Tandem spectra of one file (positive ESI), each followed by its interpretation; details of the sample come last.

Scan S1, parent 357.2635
- Very strong: 139.1117 [C9H15O+],151.1117 [C10H15O+],321.2421 [C20H33O3+ (loss of 2 H2O)],339.2526 [C20H35O4+ (loss of H2O)]
- Strong: 169.1222 [C10H17O2+],183.1379 [C11H19O2+]
- Medium: 127.1118 [C8H15O+],165.1272 [C11H17O+],221.1534,303.2314 [C20H31O2+ (loss of 3 H2O)]
Call: Ion formula C20H37O5+; adduct and structure open. tR 321 s.

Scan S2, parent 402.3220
- Very strong: 151.1117 [C10H15O+],339.2527 [C20H35O4+ (loss of C2H9NO)]
- Strong: 139.1117 [C9H15O+],169.1222 [C10H17O2+],183.1379 [C11H19O2+],321.2422 [C20H33O3+ (loss of C2H11NO2)],357.2632 [C20H37O5+ (loss of C2H7N)]
- Medium: 127.1119 [C8H15O+],165.1273 [C11H17O+],303.2315 [C20H31O2+ (loss of C2H13NO3)]
Call: Ion formula C22H44NO5+; adduct and structure open. tR 322 s.

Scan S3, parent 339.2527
- Very strong: 139.1118 [C9H15O+],151.1117 [C10H15O+]
- Strong: 162.0914,169.1221 [C10H17O2+],183.1379 [C11H19O2+],321.2423 [C20H33O3+ (loss of H2O)]
- Medium: 127.1118 [C8H15O+],165.1273 [C11H17O+],297.1387,339.2486
Call: Ion formula C20H35O4+; adduct and structure open. tR 322 s.

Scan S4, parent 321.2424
- Very strong: 151.1117 [C10H15O+]
- Strong: 90.9774,105.0338 [C7H5O+],107.0862 [C8H11+],109.1018 [C8H13+],121.1014 [C9H13+],159.0443,280.1975,321.2396 [precursor]
- Medium: 93.0708 [C7H9+]
Call: Ion formula C20H33O3+; adduct and structure open. tR 324 s.

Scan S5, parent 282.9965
- Very strong: 236.9908 [C11H10BrO+ (loss of CH2O2)]
- Strong: 116.0623 [C9H8+•],130.0778 [C10H10+•],158.0726 [C11H10O+•],264.9857 [C12H10BrO2+ (loss of H2O)]
- Medium: 194.9804 [C9H8Br+ (loss of C3H4O3)],220.9595 [C10H6BrO+ (loss of C2H6O2)],222.9752 [C10H8BrO+ (loss of C2H4O2)],246.9751 [C12H8BrO+ (loss of 2 H2O)],282.9962 [precursor]
Call: C12H12BrO3+; most likely C12H11BrO3 as [M+H]+. No structure assigned. tR 325 s.

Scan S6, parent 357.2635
- Very strong: 139.1117 [C9H15O+],151.1116 [C10H15O+],321.2421 [C20H33O3+ (loss of 2 H2O)],339.2527 [C20H35O4+ (loss of H2O)]
- Strong: 169.1222 [C10H17O2+],183.1379 [C11H19O2+]
- Medium: 127.1118 [C8H15O+],165.1273 [C11H17O+],221.1535,303.2316 [C20H31O2+ (loss of 3 H2O)]
Call: Ion formula C20H37O5+; adduct and structure open. tR 327 s.

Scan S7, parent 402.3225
- Very strong: 151.1117 [C10H15O+],321.2422 [C20H33O3+ (loss of C2H11NO2)],339.2528 [C20H35O4+ (loss of C2H9NO)]
- Strong: 139.1117 [C9H15O+],169.1223 [C10H17O2+],183.1380 [C11H19O2+]
- Medium: 127.1119 [C8H15O+],295.2267,303.2314 [C20H31O2+ (loss of C2H13NO3)],357.2634 [C20H37O5+ (loss of C2H7N)]
Call: Ion formula C22H44NO5+; adduct and structure open. tR 330 s.

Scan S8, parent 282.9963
- Very strong: 236.9908 [C11H10BrO+ (loss of CH2O2)]
- Strong: 116.0623 [C9H8+•],130.0778 [C10H10+•],158.0726 [C11H10O+•],264.9856 [C12H10BrO2+ (loss of H2O)]
- Medium: 194.9803 [C9H8Br+ (loss of C3H4O3)],220.9595 [C10H6BrO+ (loss of C2H6O2)],222.9751 [C10H8BrO+ (loss of C2H4O2)],246.9751 [C12H8BrO+ (loss of 2 H2O)],282.9961 [precursor]
Call: C12H12BrO3+; most likely C12H11BrO3 as [M+H]+. No structure assigned. tR 331 s.

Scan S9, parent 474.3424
- Very strong: 403.2840 [C25H39O4+ (loss of H9NO3)],439.3051 [C25H43O6+ (loss of H2O + NH3)]
- Strong: 149.0961 [C10H13O+],163.1116 [C11H15O+],167.1065 [C10H15O2+],185.1171 [C10H17O3+],249.1847 [C16H25O2+],421.2944 [C25H41O5+ (loss of 2 H2O + NH3)],457.3156 [C25H45O7+ (loss of NH3)]
- Medium: 385.2731 [C25H37O3+ (loss of H11NO4)]
Call: C25H48NO7+; most likely C25H44O7 as [M+NH4]+. No structure assigned. tR 333 s.

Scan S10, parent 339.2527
- Very strong: 151.1117 [C10H15O+]
- Strong: 139.1117 [C9H15O+],169.1222 [C10H17O2+],183.1379 [C11H19O2+],321.2422 [C20H33O3+ (loss of H2O)]
- Medium: 121.1013 [C9H13+],127.1119 [C8H15O+],165.1274 [C11H17O+],221.1535 [C14H21O2+],303.2314 [C20H31O2+ (loss of 2 H2O)]
Call: Ion formula C20H35O4+; adduct and structure open. tR 333 s.

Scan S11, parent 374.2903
- Very strong: 151.1117 [C10H15O+],321.2421 [C20H33O3+ (loss of 2 H2O + NH3)],339.2526 [C20H35O4+ (loss of H2O + NH3)]
- Strong: 139.1117 [C9H15O+],169.1222 [C10H17O2+],183.1379 [C11H19O2+]
- Medium: 127.1118 [C8H15O+],165.1272 [C11H17O+],295.2265 [C18H31O3+ (loss of C2H9NO2)],303.2314 [C20H31O2+ (loss of H9NO3)]
Call: Ion formula C20H40NO5+; adduct and structure open. tR 337 s.

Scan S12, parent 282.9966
- Very strong: 236.9907 [C11H10BrO+ (loss of CH2O2)]
- Strong: 116.0622 [C9H8+•],130.0777 [C10H10+•],158.0725 [C11H10O+•],194.9804 [C9H8Br+ (loss of C3H4O3)],264.9856 [C12H10BrO2+ (loss of H2O)]
- Medium: 220.9594 [C10H6BrO+ (loss of C2H6O2)],222.9751 [C10H8BrO+ (loss of C2H4O2)],246.9749 [C12H8BrO+ (loss of 2 H2O)],282.9963 [precursor]
Call: C12H12BrO3+; most likely C12H11BrO3 as [M+H]+. No structure assigned. tR 338 s.

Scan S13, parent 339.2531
- Very strong: 139.1119 [C9H15O+],151.1117 [C10H15O+]
- Strong: 169.1220 [C10H17O2+],183.1384 [C11H19O2+],321.2429 [C20H33O3+ (loss of H2O)]
- Medium: 105.0702 [C8H9+],121.1013 [C9H13+],127.1118 [C8H15O+],165.1268 [C11H17O+],303.2309 [C20H31O2+ (loss of 2 H2O)]
Call: Ion formula C20H35O4+; adduct and structure open. tR 340 s.

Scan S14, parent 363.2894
- Very strong: 95.0860 [C7H11+],107.0859 [C8H11+],121.1013 [C9H13+],149.1325 [C11H17+],173.1323 [C13H17+],191.1430 [C13H19O+],209.1534 [C13H21O2+]
- Strong: 81.0705 [C6H9+],109.1015 [C8H13+],133.1012 [C10H13+]
Call: Ion formula probably C23H39O3+. tR 340 s.

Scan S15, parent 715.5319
- Very strong: 201.1233 [C9H17N2O3+],715.5295 [precursor]
- Strong: 84.0813 [C5H10N+]
- Medium: 100.0397 [C4H6NO2+],102.0916 [C5H12NO+],154.0861 [C8H12NO2+],165.1022 [C9H13N2O+],319.2336 [C14H31N4O4+],397.3059 [C22H41N2O4+],401.2393 [C18H33N4O6+]
Call: C36H71N6O8+; most likely C36H70N6O8 as [M+H]+. No structure assigned. tR 343 s.
Candidates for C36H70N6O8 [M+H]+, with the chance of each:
- CC(C)CCCCCCCCCC(=O)N(O)CCCCCNC(=O)CCC(=O)N(O)CCCCCNC(=O)CCC(=O)N(O)CCCCCN: 24%
- CCCCCCCCCCCCC(=O)N(O)CCCCCNC(=O)CCC(=O)N(O)CCCCCNC(=O)CCC(=O)N(O)CCCCCN: 14%
- none of these: 62%

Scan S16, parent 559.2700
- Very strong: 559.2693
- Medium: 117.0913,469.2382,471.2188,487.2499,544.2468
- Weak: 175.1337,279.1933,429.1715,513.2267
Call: No annotation. tR 344 s.

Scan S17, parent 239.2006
- Very strong: 81.0704 [C6H9+],95.0860 [C7H11+]
- Strong: 107.0858 [C8H11+],109.1015 [C8H13+],119.0857 [C9H11+],121.1013 [C9H13+],123.1170 [C9H15+],135.1169 [C10H15+],140.0342,147.1168
Call: Ion formula C15H27O2+; adduct and structure open. tR 349 s.

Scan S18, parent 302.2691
- Very strong: 105.0339,146.0600,239.2004 [C15H27O2+ (loss of C2H9NO)],285.1311
- Strong: 81.0705 [C6H9+],106.0372,203.1797 [C15H23+ (loss of C2H13NO3)],221.1900 [C15H25O+ (loss of C2H11NO2)],226.0943,243.1208
Call: Ion formula C17H36NO3+; adduct and structure open. tR 350 s.

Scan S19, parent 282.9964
- Very strong: 236.9909 [C11H10BrO+ (loss of CH2O2)]
- Strong: 116.0623 [C9H8+•],130.0778 [C10H10+•],158.0726 [C11H10O+•],264.9859 [C12H10BrO2+ (loss of H2O)]
- Medium: 129.0700 [C10H9+],194.9805 [C9H8Br+ (loss of C3H4O3)],222.9753 [C10H8BrO+ (loss of C2H4O2)],246.9753 [C12H8BrO+ (loss of 2 H2O)],282.9965 [precursor]
Call: C12H12BrO3+; most likely C12H11BrO3 as [M+H]+. No structure assigned. tR 357 s.

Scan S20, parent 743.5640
- Very strong: 201.1234 [C9H17N2O3+],743.5634 [precursor]
- Strong: 84.0814 [C5H10N+],319.2339 [C14H31N4O4+]
- Medium: 100.0398 [C4H6NO2+],102.0918 [C5H12NO+],154.0864 [C8H12NO2+],165.1022 [C9H13N2O+],401.2401 [C18H33N4O6+],425.3372 [C24H45N2O4+]
Call: C38H75N6O8+; most likely C38H74N6O8 as [M+H]+. No structure assigned. Class: Fatty Acyls. tR 363 s.
Candidates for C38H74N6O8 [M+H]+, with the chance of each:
- CC(C)CCCCCCCCCCCC(=O)N(O)CCCCCNC(=O)CCC(=O)N(O)CCCCCNC(=O)CCC(=O)N(O)CCCCCN: 30%
- none of these: 70%

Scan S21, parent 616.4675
- Very strong: 117.0913 [C6H13O2+]
- Strong: 175.1329 [C9H19O3+]
- Medium: 99.0809 [C6H11O+],115.0756 [C6H11O2+],233.1748 [C12H25O4+]
Call: [M+NH4]+ of C30H62O11: PPG (10), CC(O)COC(C)COC(C)COC(C)COC(C)COC(C)COC(C)COC(C)COC(C)COC(C)CO, or an isomer much like it. Class: Organooxygen compounds. tR 363 s.
Candidates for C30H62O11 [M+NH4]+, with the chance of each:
- PPG (10), CC(O)COC(C)COC(C)COC(C)COC(C)COC(C)COC(C)COC(C)COC(C)COC(C)CO: 48%
- CC(O)COC(C)COC(C)COC(C)COC(C)COCC(C)OCC(C)OCC(C)OCC(C)OCC(C)O: 10%
- none of these: 42%

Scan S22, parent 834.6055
- Very strong: 355.2632 [C24H35O2+],373.2737 [C24H37O3+]
- Medium: 337.2516 [C24H33O+],391.2835 [C24H39O4+],426.3215 [C24H44NO5+]
Call: Ion formula C48H84NO10+; adduct and structure open. tR 363 s.

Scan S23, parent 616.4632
- Very strong: 117.0913 [C6H13O2+]
- Strong: 175.1330 [C9H19O3+]
- Medium: 115.0756 [C6H11O2+],233.1747 [C12H25O4+]
- Weak: 99.0808 [C6H11O+],101.0964 [C6H13O+],291.2174 [C15H31O5+]
Call: [M+NH4]+ of C30H62O11: PPG (10), CC(O)COC(C)COC(C)COC(C)COC(C)COC(C)COC(C)COC(C)COC(C)COC(C)CO, or an isomer much like it. tR 364 s.
Candidates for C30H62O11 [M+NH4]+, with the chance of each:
- PPG (10), CC(O)COC(C)COC(C)COC(C)COC(C)COC(C)COC(C)COC(C)COC(C)COC(C)CO: 48%
- CC(O)COC(C)COC(C)COC(C)COC(C)COCC(C)OCC(C)OCC(C)OCC(C)OCC(C)O: 10%
- none of these: 42%

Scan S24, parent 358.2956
- Very strong: 149.1325 [C11H17+],151.1118 [C10H15O+],305.2472 [C20H33O2+ (loss of 2 H2O + NH3)]
- Strong: 81.0705 [C6H9+],95.0861 [C7H11+],107.0859 [C8H11+],109.1015 [C8H13+],121.1014 [C9H13+],133.1013 [C10H13+],167.1431 [C11H19O+]
Call: C20H40NO4+; most likely C20H36O4 as [M+NH4]+. No structure assigned. tR 365 s.

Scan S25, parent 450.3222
- Very strong: 414.3002 [C26H40NO3+ (loss of 2 H2O)]
- Strong: 321.2577 [C24H33+],339.2682 [C24H35O+]
- Medium: 76.0399 [C2H6NO2+],158.0812 [C7H12NO3+],175.1481 [C13H19+],201.1638 [C15H21+],215.1793 [C16H23+],225.1962,226.1995
Call: [M+H]+, C26H43NO5, CC(CCC(=O)NCC(=O)O)C1CCC2C3C(O)CC4CC(O)CCC4(C)C3CCC12C, Glycoursodeoxycholic acid [level 2] Alternative with the same formula: glycodeoxycholic acid (CC(CCC(=O)NCC(=O)O)C1CCC2C3CCC4CC(O)CCC4(C)C3CC(O)C12C). tR 366 s.

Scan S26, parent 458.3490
- Very strong: 151.1117 [C10H15O+],405.3001 [C25H41O4+ (loss of 2 H2O + NH3)],423.3103 [C25H43O5+ (loss of H2O + NH3)]
- Strong: 139.1117 [C9H15O+],169.1223 [C10H17O2+],249.1849 [C16H25O2+],387.2892 [C25H39O3+ (loss of H9NO3)],441.3209 [C25H45O6+ (loss of NH3)]
- Medium: 163.1115 [C11H15O+],165.1273 [C11H17O+]
Call: C25H48NO6+; most likely C25H44O6 as [M+NH4]+. No structure assigned. tR 367 s.

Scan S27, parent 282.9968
- Very strong: 236.9908 [C11H10BrO+ (loss of CH2O2)]
- Strong: 116.0623 [C9H8+•],130.0778 [C10H10+•],158.0727 [C11H10O+•],264.9856 [C12H10BrO2+ (loss of H2O)]
- Medium: 129.0699 [C10H9+],194.9804 [C9H8Br+ (loss of C3H4O3)],220.9596 [C10H6BrO+ (loss of C2H6O2)],222.9750 [C10H8BrO+ (loss of C2H4O2)],282.9962 [precursor]
Call: C12H12BrO3+; most likely C12H11BrO3 as [M+H]+. No structure assigned. tR 368 s.

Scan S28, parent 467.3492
- Very strong: 414.3003 [C26H40NO3+ (loss of 2 H2O + NH3)]
- Medium: 215.1792 [C16H23+],321.2574 [C24H33+],339.2680 [C24H35O+],432.3098 [C26H42NO4+ (loss of H2O + NH3)],450.3203 [C26H44NO5+ (loss of NH3)]
- Weak: 76.0400 [C2H6NO2+],135.1167,137.0458,158.0814 [C7H12NO3+]
Call: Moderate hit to Glycoursodeoxycholic acid, CC(CCC(=O)NCC(=O)O)C1CCC2C3C(O)CC4CC(O)CCC4(C)C3CCC12C; C26H43NO5 as [M+NH4]+. The formula is firmer than the structure. tR 372 s.

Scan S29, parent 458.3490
- Very strong: 151.1117 [C10H15O+],405.3000 [C25H41O4+ (loss of 2 H2O + NH3)],423.3106 [C25H43O5+ (loss of H2O + NH3)]
- Strong: 139.1118 [C9H15O+],163.1115 [C11H15O+],169.1224 [C10H17O2+],249.1848 [C16H25O2+],387.2896 [C25H39O3+ (loss of H9NO3)],441.3215 [C25H45O6+ (loss of NH3)]
- Medium: 125.0963 [C8H13O+]
Call: C25H48NO6+; most likely C25H44O6 as [M+NH4]+. No structure assigned. tR 374 s.

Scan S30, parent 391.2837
- Very strong: 309.2574 [C23H33+ (loss of CH6O4)],355.2628 [C24H35O2+ (loss of 2 H2O)]
- Strong: 145.1011 [C11H13+],337.2522 [C24H33O+ (loss of 3 H2O)],373.2734 [C24H37O3+ (loss of H2O)]
- Medium: 149.1324 [C11H17+],151.0753,152.0786,199.1480 [C15H19+],215.1793 [C16H23+]
Call: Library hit: 12-Ketolithocholic acid; C24H38O4; [M+H]+; O=C(O)CCC(C)C1CCC2C3CCC4CC(O)CCC4(C)C3CC(=O)C12C. Isomers are not excluded. tR 378 s.

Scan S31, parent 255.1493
- Very strong: 213.1021 [C13H13N2O+ (loss of C3H6)],255.1489 [precursor]
- Medium: 92.0499 [C6H6N+],168.0806 [C12H10N+ (loss of C4H9NO)],185.1073 [C12H13N2+ (loss of C4H6O)],212.0942 [C13H12N2O+•]
- Weak: 135.0552 [C7H7N2O+],195.0915 [C13H11N2+ (loss of C3H8O)]
Call: C16H19N2O+; most likely C16H18N2O as [M+H]+. No structure assigned. tR 378 s.
Candidates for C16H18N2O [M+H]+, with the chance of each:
- N-[4-(N-propan-2-ylanilino)phenyl]formamide, CC(C)N(c1ccccc1)c1ccc(NC=O)cc1: 19%
- CC(C)N(C=O)c1ccc(Nc2ccccc2)cc1 (in silico): 11%
- none of these: 70%

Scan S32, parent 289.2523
- Very strong: 81.0705 [C6H9+],95.0860 [C7H11+],107.0855 [C8H11+],109.1015 [C8H13+],121.1013 [C9H13+],271.2419 [C20H31+ (loss of H2O)],289.2523 [precursor]
- Strong: 93.0703 [C7H9+],123.1170 [C9H15+],147.1167 [C11H15+]
Call: Ion formula probably C20H33O+. tR 379 s.

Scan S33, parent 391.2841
- Very strong: 309.2574 [C23H33+ (loss of CH6O4)],355.2629 [C24H35O2+ (loss of 2 H2O)]
- Strong: 145.1011 [C11H13+],337.2522 [C24H33O+ (loss of 3 H2O)],373.2736 [C24H37O3+ (loss of H2O)]
- Medium: 149.0233,149.1325 [C11H17+],199.1478 [C15H19+],215.1792 [C16H23+],327.2680 [C23H35O+ (loss of CH2O2 + H2O)]
Call: Neutral formula C24H38O4 ([M+H]+); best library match 12-Ketolithocholic acid, SMILES CC(CCC(=O)O)C1CCC2C3CCC4CC(O)CCC4(C)C3CC(=O)C12C. No standard was run, so an isomer is possible. tR 384 s.

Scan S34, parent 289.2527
- Very strong: 95.0860 [C7H11+],109.1015 [C8H13+],121.1013 [C9H13+],123.1170 [C9H15+],271.2418 [C20H31+ (loss of H2O)],289.2524 [precursor]
- Strong: 81.0704 [C6H9+],107.0855 [C8H11+],135.1168 [C10H15+],215.1792 [C16H23+ (loss of C4H10O)]
Call: Ion formula C20H33O+; adduct and structure open. tR 384 s.

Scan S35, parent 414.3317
- Very strong: 201.1234 [C9H17N2O3+]
- Strong: 84.0814 [C5H10N+],397.3062 [C22H41N2O4+ (loss of NH3)]
- Medium: 100.0397 [C4H6NO2+],102.0918 [C5H12NO+],131.0493 [C9H7O+],154.0863 [C8H12NO2+],165.1023 [C9H13N2O+],298.2742 [C18H36NO2+],414.3318 [precursor]
Call: C22H44N3O4+ fits the precursor and fragments; [M+H]+ of C22H43N3O4. Structure not assigned. tR 387 s.

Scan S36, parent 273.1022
- Very strong: 273.1018 [precursor]
- Strong: 245.1071 [C17H13N2+ (loss of CO)]
- Weak: 130.0651 [C9H8N+],170.0598 [C11H8NO+],255.0913 [C18H11N2+ (loss of H2O)],256.0990 [C18H12N2+•]
Call: C18H13N2O+; most likely C18H12N2O as [M+H]+. No structure assigned. tR 388 s.
Candidates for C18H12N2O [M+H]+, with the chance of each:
- 5,7-dihydroindolo[2,3-b]carbazol-6-ol, Oc1c2[nH]c3ccccc3c2cc2c1[nH]c1ccccc12: 17%
- O=C1C2=C3Nc4ccccc4C3C=CN2c2ccccc21: 13%
- Oc1c2[nH]c3ccccc3c2cc2[nH]c3ccccc3c12 (in silico): 3%
- none of these: 67%

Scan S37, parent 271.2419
- Very strong: 271.2419 [precursor]
- Medium: 95.0860 [C7H11+],109.1014 [C8H13+],123.1170 [C9H15+],147.1168 [C11H15+],161.1324 [C12H17+],163.1480 [C12H19+],201.1636 [C15H21+ (loss of C5H10)],215.1793 [C16H23+ (loss of C4H8)],230.2114
Call: Ion formula C20H31+; adduct and structure open. tR 398 s.

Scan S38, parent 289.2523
- Very strong: 271.2418 [C20H31+ (loss of H2O)],289.2523 [precursor]
- Strong: 81.0705 [C6H9+],95.0860 [C7H11+],107.0859 [C8H11+],109.1015 [C8H13+],121.1014 [C9H13+],123.1170 [C9H15+],163.1482 [C12H19+]
- Medium: 149.1325 [C11H17+]
Call: Ion formula C20H33O+; adduct and structure open. tR 398 s.

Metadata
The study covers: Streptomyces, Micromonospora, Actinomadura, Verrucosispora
Acquired on: Q Exactive
Extract: ethyl acetate
Strain: PTE-031
Time: 7 days
Material: bacterial culture crude extract
Method: Q Exactive, C18, positive mode
Medium: medium A1
Data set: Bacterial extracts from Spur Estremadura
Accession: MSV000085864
